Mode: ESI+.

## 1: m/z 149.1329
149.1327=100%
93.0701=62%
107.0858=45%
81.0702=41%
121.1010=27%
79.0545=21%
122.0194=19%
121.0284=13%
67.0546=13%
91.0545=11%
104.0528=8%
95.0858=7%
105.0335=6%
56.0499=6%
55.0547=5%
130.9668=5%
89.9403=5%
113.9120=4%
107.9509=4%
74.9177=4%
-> The ion is C11H17+. Eluted at 4.5 min.
Peaks: 55.0547 C4H7+ | 67.0546 C5H7+ | 79.0545 C6H7+ | 81.0702 C6H9+ | 91.0545 C7H7+ | 93.0701 C7H9+ | 95.0858 C7H11+ | 107.0858 C8H11+ | 121.1010 C9H13+ | 149.1327 C11H17+ (precursor)

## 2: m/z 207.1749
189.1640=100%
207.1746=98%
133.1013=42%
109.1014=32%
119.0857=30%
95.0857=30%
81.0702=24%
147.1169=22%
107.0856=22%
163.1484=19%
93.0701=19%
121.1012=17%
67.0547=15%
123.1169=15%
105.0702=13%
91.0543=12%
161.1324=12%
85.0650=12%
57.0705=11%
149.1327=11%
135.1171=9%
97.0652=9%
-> The ion is C14H23O+. Eluted at 4.2 min.
Peaks: 57.0705 C4H9+ | 67.0547 C5H7+ | 81.0702 C6H9+ | 85.0650 C5H9O+ | 91.0543 C7H7+ | 93.0701 C7H9+ | 95.0857 C7H11+ | 97.0652 C6H9O+ | 105.0702 C8H9+ | 107.0856 C8H11+ | 109.1014 C8H13+ | 119.0857 C9H11+ | 121.1012 C9H13+ | 123.1169 C9H15+ | 133.1013 C10H13+ | 135.1171 C10H15+ | 147.1169 C11H15+ | 149.1327 C11H17+ | 161.1324 C12H17+ | 163.1484 C12H19+ | 189.1640 C14H21+ | 207.1746 C14H23O+ (precursor)

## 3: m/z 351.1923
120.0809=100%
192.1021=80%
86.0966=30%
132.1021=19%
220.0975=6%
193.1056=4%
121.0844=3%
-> C18H27N2O5+; most likely C18H26N2O5 as [M+H]+. No structure assigned. Likely class: Carboxylic acids and derivatives. Eluted at 3.8 min.
Peaks: 86.0966 C5H12N+ | 120.0809 C8H10N+ | 132.1021 C6H14NO2+ | 192.1021 C11H14NO2+ | 220.0975 C12H14NO3+

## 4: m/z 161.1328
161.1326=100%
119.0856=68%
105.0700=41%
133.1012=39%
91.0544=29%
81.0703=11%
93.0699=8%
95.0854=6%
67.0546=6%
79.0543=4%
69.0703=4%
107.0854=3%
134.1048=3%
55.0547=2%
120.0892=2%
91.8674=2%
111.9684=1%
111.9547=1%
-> The ion is C12H17+. Eluted at 4.5 min.
Peaks: 67.0546 C5H7+ | 69.0703 C5H9+ | 79.0543 C6H7+ | 81.0703 C6H9+ | 91.0544 C7H7+ | 93.0699 C7H9+ | 95.0854 C7H11+ | 105.0700 C8H9+ | 119.0856 C9H11+ | 133.1012 C10H13+ | 161.1326 C12H17+ (precursor)

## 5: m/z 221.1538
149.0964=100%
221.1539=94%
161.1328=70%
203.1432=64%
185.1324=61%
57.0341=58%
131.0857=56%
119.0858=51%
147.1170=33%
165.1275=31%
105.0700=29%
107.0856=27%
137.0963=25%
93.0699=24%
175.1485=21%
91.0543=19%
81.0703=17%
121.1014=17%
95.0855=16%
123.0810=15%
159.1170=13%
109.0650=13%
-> The ion is C14H21O2+. Eluted at 3.9 min.
Peaks: 57.0341 C3H5O+ | 81.0703 C6H9+ | 91.0543 C7H7+ | 93.0699 C7H9+ | 95.0855 C7H11+ | 105.0700 C8H9+ | 107.0856 C8H11+ | 109.0650 C7H9O+ | 119.0858 C9H11+ | 121.1014 C9H13+ | 123.0810 C8H11O+ | 131.0857 C10H11+ | 137.0963 C9H13O+ | 147.1170 C11H15+ | 149.0964 C10H13O+ | 159.1170 C12H15+ | 161.1328 C12H17+ | 165.1275 C11H17O+ | 175.1485 C13H19+ | 185.1324 C14H17+ | 203.1432 C14H19O+ | 221.1539 C14H21O2+ (precursor)

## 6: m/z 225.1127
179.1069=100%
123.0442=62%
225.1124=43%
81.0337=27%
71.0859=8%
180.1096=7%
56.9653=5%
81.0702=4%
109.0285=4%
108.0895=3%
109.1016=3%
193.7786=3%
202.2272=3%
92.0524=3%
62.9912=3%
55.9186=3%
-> C12H17O4+; most likely C12H16O4 as [M+H]+. No structure assigned. Eluted at 4.5 min.
Peaks: 71.0859 C5H11+ | 81.0337 C5H5O+ | 81.0702 C6H9+ | 123.0442 C7H7O2+ | 179.1069 C11H15O2+ | 225.1124 C12H17O4+ (precursor)

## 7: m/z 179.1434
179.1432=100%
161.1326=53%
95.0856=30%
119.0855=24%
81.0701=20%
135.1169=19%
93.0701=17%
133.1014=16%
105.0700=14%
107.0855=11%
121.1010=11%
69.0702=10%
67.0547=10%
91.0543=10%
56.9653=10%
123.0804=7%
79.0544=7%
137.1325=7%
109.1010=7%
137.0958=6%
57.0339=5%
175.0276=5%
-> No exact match. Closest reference: 12-Hydroxy lauric acid, O=C(O)CCCCCCCCCCCO ([M+H-2H2O]+ 181.1587), shifted by -2.0157 (-H2). (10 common, 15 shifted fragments) Ion formula C12H19O+. The scaffold is a hypothesis. Eluted at 4.5 min.
Peaks: 57.0339 C3H5O+ | 67.0547 C5H7+ | 69.0702 C5H9+ | 79.0544 C6H7+ | 81.0701 C6H9+ | 91.0543 C7H7+ | 93.0701 C7H9+ | 95.0856 C7H11+ | 105.0700 C8H9+ | 107.0855 C8H11+ | 109.1010 C8H13+ | 119.0855 C9H11+ | 121.1010 C9H13+ | 123.0804 C8H11O+ | 133.1014 C10H13+ | 135.1169 C10H15+ | 137.0958 C9H13O+ | 137.1325 C10H17+ | 161.1326 C12H17+ | 179.1432 C12H19O+ (precursor)

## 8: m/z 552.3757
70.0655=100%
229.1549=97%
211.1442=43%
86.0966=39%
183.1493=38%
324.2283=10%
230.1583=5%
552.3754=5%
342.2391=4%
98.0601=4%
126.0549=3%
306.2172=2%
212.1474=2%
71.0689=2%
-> C28H50N5O6+; most likely C28H49N5O6 as [M+H]+. No structure assigned. Eluted at 3.7 min.
Possible structures for C28H49N5O6 [M+H]+ (probability): CC(C)CC(N)C(=O)N1CCCC1C(=O)NC(CC(C)C)C(=O)N1CCCC1C(=O)NC(CC(C)C)C(=O)O, p=22% | CCC(C)C(N)C(=O)N1CCCC1C(=O)NC(C(=O)N1CCCC1C(=O)NC(C(=O)O)C(C)CC)C(C)CC (in silico), p=14% | none of these, p=64%
Peaks: 70.0655 C4H8N+ | 86.0966 C5H12N+ | 183.1493 C10H19N2O+ | 211.1442 C11H19N2O2+ | 229.1549 C11H21N2O3+ | 324.2283 C17H30N3O3+ | 552.3754 C28H50N5O6+ (precursor)

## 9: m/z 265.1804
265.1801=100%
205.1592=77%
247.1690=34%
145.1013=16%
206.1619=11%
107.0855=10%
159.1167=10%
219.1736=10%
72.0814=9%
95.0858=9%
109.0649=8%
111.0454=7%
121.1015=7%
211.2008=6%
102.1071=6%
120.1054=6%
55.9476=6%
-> The ion is C16H25O3+. Eluted at 4.5 min.
Peaks: 95.0858 C7H11+ | 107.0855 C8H11+ | 109.0649 C7H9O+ | 121.1015 C9H13+ | 145.1013 C11H13+ | 159.1167 C12H15+ | 205.1592 C14H21O+ | 247.1690 C16H23O2+ | 265.1801 C16H25O3+ (precursor)

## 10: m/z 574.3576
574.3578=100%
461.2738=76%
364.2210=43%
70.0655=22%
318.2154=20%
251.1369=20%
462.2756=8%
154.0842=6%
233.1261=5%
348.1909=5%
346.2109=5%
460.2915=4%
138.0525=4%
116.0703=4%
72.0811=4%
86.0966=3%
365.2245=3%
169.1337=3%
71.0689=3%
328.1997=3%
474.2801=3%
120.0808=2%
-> C28H49N5NaO6+; most likely C28H49N5O6 as [M+Na]+. No structure assigned. Eluted at 3.7 min.
Possible structures for C28H49N5O6 [M+Na]+ (probability): CCC(C)C(N)C(=O)N1CCCC1C(=O)NC(C(=O)N1CCCC1C(=O)NC(C(=O)O)C(C)CC)C(C)CC (in silico), p=14% | CC(C)CC(N)C(=O)N1CCCC1C(=O)NC(CC(C)C)C(=O)N1CCCC1C(=O)NC(CC(C)C)C(=O)O, p=7% | none of these, p=79%
Peaks: 70.0655 C4H8N+ | 72.0811 C4H10N+ | 86.0966 C5H12N+ | 116.0703 C5H10NO2+ | 138.0525 C5H9NNaO2+ | 154.0842 C6H13NNaO2+ | 233.1261 C11H18N2NaO2+ | 251.1369 C11H20N2NaO3+ | 318.2154 C16H29N3NaO2+ | 346.2109 C17H29N3NaO3+ | 364.2210 C17H31N3NaO4+ | 461.2738 C22H38N4NaO5+ | 574.3578 C28H49N5NaO6+ (precursor)

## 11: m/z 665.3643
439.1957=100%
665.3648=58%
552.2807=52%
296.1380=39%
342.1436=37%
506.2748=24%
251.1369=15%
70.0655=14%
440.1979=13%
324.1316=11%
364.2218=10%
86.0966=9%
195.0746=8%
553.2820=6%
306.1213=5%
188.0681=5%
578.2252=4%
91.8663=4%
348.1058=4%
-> C33H50N6NaO7+; most likely C33H50N6O7 as [M+Na]+. No structure assigned. Eluted at 3.8 min.
Possible structures for C33H50N6O7 [M+Na]+ (probability): CCC(C)C(NC(=O)C1CCCN1C(=O)C(Cc1ccccc1)NC(=O)C1CCCN1C(=O)CN)C(=O)NC(CC(C)C)C(=O)O, p=7% | CCC(C)C(NC(=O)C(NC(=O)C1CCCN1C(=O)C(Cc1ccccc1)NC(=O)C1CCCN1C(=O)CN)C(C)CC)C(=O)O, p=4% | none of these, p=89%
Peaks: 70.0655 C4H8N+ | 86.0966 C5H12N+ | 188.0681 C9H11NNaO2+ | 195.0746 C7H12N2NaO3+ | 251.1369 C11H20N2NaO3+ | 296.1380 C15H19N3NaO2+ | 306.1213 C16H17N3NaO2+ | 342.1436 C16H21N3NaO4+ | 364.2218 C17H31N3NaO4+ | 439.1957 C21H28N4NaO5+ | 506.2748 C26H37N5NaO4+ | 552.2807 C27H39N5NaO6+ | 665.3648 C33H50N6NaO7+ (precursor)

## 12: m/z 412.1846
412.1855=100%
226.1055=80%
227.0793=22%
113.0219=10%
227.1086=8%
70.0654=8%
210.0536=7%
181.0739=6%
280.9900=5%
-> C20H27N3NaO5+; most likely C20H27N3O5 as [M+Na]+. No structure assigned. Eluted at 3.9 min.
Possible structures for C20H27N3O5 [M+Na]+ (probability): CC(C)CC(NC(=O)C(C)O)C(=O)NC(Cc1c[nH]c2ccccc12)C(=O)O (in silico), p=13% | CCC(C)C(NC(=O)C(C)O)C(=O)NC(Cc1c[nH]c2ccccc12)C(=O)O (in silico), p=5% | none of these, p=82%
Peaks: 70.0654 C4H8N+ | 181.0739 C10H10N2Na+ | 210.0536 C11H9NNaO2+ | 226.1055 C9H17NNaO4+ | 227.0793 C11H12N2NaO2+ | 412.1855 C20H27N3NaO5+ (precursor)

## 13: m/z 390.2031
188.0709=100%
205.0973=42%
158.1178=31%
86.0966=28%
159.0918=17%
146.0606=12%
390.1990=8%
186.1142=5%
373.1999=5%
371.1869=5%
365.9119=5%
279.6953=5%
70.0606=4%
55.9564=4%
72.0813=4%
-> Level 3: related to the [M+H]+ ion of Neogen, CCC(C)C(N)C(=O)NC(CCC(=O)O)C(=O)NC(Cc1c[nH]c2ccccc12)C(=O)O, with -C2H3NO (-57.0215 Da). (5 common, 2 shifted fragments) Likely C20H27N3O5, observed as [M+H]+. Treat the relationship as a lead only. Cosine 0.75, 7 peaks. Eluted at 3.9 min.
Peaks: 86.0966 C5H12N+ | 146.0606 C9H8NO+ | 158.1178 C8H16NO2+ | 159.0918 C10H11N2+ | 188.0709 C11H10NO2+ | 205.0973 C11H13N2O2+ | 390.1990 C20H28N3O5+ (precursor)

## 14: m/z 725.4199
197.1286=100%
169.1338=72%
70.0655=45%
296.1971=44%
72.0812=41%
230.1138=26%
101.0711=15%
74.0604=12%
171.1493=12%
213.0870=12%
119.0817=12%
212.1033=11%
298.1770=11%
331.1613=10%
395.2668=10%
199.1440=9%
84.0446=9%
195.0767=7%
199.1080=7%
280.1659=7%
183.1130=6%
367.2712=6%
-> C33H57N8O10+; most likely C33H56N8O10 as [M+H]+. No structure assigned. Eluted at 4.0 min.
Peaks: 70.0655 C4H8N+ | 72.0812 C4H10N+ | 74.0604 C3H8NO+ | 84.0446 C4H6NO+ | 101.0711 C4H9N2O+ | 119.0817 C4H11N2O2+ | 169.1338 C9H17N2O+ | 171.1493 C9H19N2O+ | 183.1130 C9H15N2O2+ | 195.0767 C9H11N2O3+ | 197.1286 C10H17N2O2+ | 199.1080 C9H15N2O3+ | 199.1440 C10H19N2O2+ | 212.1033 C9H14N3O3+ | 213.0870 C9H13N2O4+ | 230.1138 C9H16N3O4+ | 280.1659 C14H22N3O3+ | 296.1971 C15H26N3O3+ | 331.1613 C13H23N4O6+ | 367.2712 C19H35N4O3+

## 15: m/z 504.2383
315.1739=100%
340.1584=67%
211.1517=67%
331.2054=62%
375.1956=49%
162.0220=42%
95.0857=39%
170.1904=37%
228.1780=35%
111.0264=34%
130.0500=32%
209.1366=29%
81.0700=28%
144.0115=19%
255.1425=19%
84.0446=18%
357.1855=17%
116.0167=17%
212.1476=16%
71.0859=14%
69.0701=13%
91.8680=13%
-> C22H38N3O8S+; most likely C22H37N3O8S as [M+H]+. No structure assigned. Eluted at 4.4 min.
Peaks: 69.0701 C5H9+ | 71.0859 C5H11+ | 81.0700 C6H9+ | 84.0446 C4H6NO+ | 95.0857 C7H11+ | 111.0264 C6H7S+ | 116.0167 C4H6NOS+ | 130.0500 C5H8NO3+ | 144.0115 C5H6NO2S+ | 162.0220 C5H8NO3S+ | 170.1904 C11H24N+ | 209.1366 C13H21S+ | 211.1517 C13H23S+ | 212.1476 C12H22NS+ | 228.1780 C13H26NS+ | 255.1425 C14H23O2S+ | 315.1739 C15H27N2O3S+ | 331.2054 C16H31N2O3S+ | 340.1584 C17H26NO4S+ | 357.1855 C17H29N2O4S+ | 375.1956 C17H31N2O5S+

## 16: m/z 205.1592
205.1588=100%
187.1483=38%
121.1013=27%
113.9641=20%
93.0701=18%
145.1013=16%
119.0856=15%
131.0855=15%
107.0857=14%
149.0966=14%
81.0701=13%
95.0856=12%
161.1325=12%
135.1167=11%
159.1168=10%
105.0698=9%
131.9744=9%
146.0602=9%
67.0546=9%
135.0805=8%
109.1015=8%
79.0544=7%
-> The ion is C14H21O+. Eluted at 4.6 min.
Peaks: 67.0546 C5H7+ | 79.0544 C6H7+ | 81.0701 C6H9+ | 93.0701 C7H9+ | 95.0856 C7H11+ | 105.0698 C8H9+ | 107.0857 C8H11+ | 109.1015 C8H13+ | 119.0856 C9H11+ | 121.1013 C9H13+ | 131.0855 C10H11+ | 135.0805 C9H11O+ | 135.1167 C10H15+ | 145.1013 C11H13+ | 149.0966 C10H13O+ | 159.1168 C12H15+ | 161.1325 C12H17+ | 187.1483 C14H19+ | 205.1588 C14H21O+ (precursor)

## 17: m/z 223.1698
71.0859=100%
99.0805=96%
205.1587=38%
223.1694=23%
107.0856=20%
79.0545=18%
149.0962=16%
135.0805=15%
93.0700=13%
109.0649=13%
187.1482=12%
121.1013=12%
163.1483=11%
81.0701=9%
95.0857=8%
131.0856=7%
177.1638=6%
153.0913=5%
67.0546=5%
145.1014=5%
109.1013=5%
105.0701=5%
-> The ion is C14H23O2+. Eluted at 4.4 min.
Peaks: 67.0546 C5H7+ | 71.0859 C5H11+ | 79.0545 C6H7+ | 81.0701 C6H9+ | 93.0700 C7H9+ | 95.0857 C7H11+ | 99.0805 C6H11O+ | 105.0701 C8H9+ | 107.0856 C8H11+ | 109.0649 C7H9O+ | 109.1013 C8H13+ | 121.1013 C9H13+ | 135.0805 C9H11O+ | 145.1014 C11H13+ | 149.0962 C10H13O+ | 153.0913 C9H13O2+ | 163.1483 C12H19+ | 177.1638 C13H21+ | 187.1482 C14H19+ | 205.1587 C14H21O+ | 223.1694 C14H23O2+ (precursor)

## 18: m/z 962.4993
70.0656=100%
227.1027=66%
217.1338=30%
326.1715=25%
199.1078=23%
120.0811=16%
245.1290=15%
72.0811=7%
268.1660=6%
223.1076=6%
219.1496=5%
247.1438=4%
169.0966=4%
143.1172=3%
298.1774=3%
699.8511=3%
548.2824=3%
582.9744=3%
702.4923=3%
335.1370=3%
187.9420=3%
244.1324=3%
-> C48H68N9O12+; most likely C48H67N9O12 as [M+H]+. No structure assigned. Eluted at 3.8 min.
Possible structures for C48H67N9O12 [M+H]+ (probability): CC(NC(=O)C(N)C(C)C)C(=O)N1CCCC1C(=O)NC(Cc1ccccc1)C(=O)N1CCCC1C(=O)NC(CCC(=O)O)C(=O)NC(C(=O)NC(Cc1ccccc1)C(=O)NCC(=O)O)C(C)C (in silico), p=10% | none of these, p=90%
Peaks: 70.0656 C4H8N+ | 72.0811 C4H10N+ | 120.0811 C8H10N+ | 199.1078 C9H15N2O3+ | 217.1338 C13H17N2O+ | 219.1496 C13H19N2O+ | 223.1076 C11H15N2O3+ | 227.1027 C10H15N2O4+ | 245.1290 C14H17N2O2+ | 247.1438 C14H19N2O2+ | 268.1660 C13H22N3O3+ | 326.1715 C15H24N3O5+

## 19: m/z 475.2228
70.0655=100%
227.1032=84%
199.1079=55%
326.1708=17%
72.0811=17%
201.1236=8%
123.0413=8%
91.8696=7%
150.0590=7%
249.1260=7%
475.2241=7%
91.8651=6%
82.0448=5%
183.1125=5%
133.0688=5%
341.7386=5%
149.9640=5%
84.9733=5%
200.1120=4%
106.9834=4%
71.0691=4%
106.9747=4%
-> C20H35N4O7S+; most likely C20H34N4O7S as [M+H]+. No structure assigned. Likely class: Polypeptides. Eluted at 4.4 min.
Possible structures for C20H34N4O7S [M+H]+ (probability): CSCCC(NC(=O)C(NC(=O)C(CCC(=O)O)NC(=O)C1CCCN1)C(C)C)C(=O)O (in silico), p=21% | none of these, p=79%
Peaks: 70.0655 C4H8N+ | 72.0811 C4H10N+ | 133.0688 C6H13OS+ | 150.0590 C5H12NO2S+ | 183.1125 C9H15N2O2+ | 199.1079 C9H15N2O3+ | 201.1236 C9H17N2O3+ | 227.1032 C10H15N2O4+ | 326.1708 C15H24N3O5+ | 475.2241 C20H35N4O7S+ (precursor)

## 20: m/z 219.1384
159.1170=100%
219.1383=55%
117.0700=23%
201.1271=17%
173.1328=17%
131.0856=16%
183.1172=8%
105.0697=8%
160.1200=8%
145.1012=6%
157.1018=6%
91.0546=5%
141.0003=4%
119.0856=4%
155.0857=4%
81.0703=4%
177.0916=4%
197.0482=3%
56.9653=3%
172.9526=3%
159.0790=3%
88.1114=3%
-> The ion is C14H19O2+. Eluted at 4.7 min.
Peaks: 91.0546 C7H7+ | 105.0697 C8H9+ | 117.0700 C9H9+ | 119.0856 C9H11+ | 131.0856 C10H11+ | 145.1012 C11H13+ | 157.1018 C12H13+ | 159.1170 C12H15+ | 173.1328 C13H17+ | 183.1172 C14H15+ | 201.1271 C14H17O+ | 219.1383 C14H19O2+ (precursor)

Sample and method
Sample origin: Pseudomonas psychrophila
Instrument: Q Exactive
Preparation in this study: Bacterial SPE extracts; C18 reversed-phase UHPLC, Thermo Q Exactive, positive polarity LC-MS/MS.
Study design: Extracts of Pseudomonas psychrophila isolates from cheese were profiled by untargeted LC-MS/MS. Some cultures were grown with added iron (3 mM Fe), alongside blanks and standard mixes.
Method: C18 RP, positive, Q Exactive
Study: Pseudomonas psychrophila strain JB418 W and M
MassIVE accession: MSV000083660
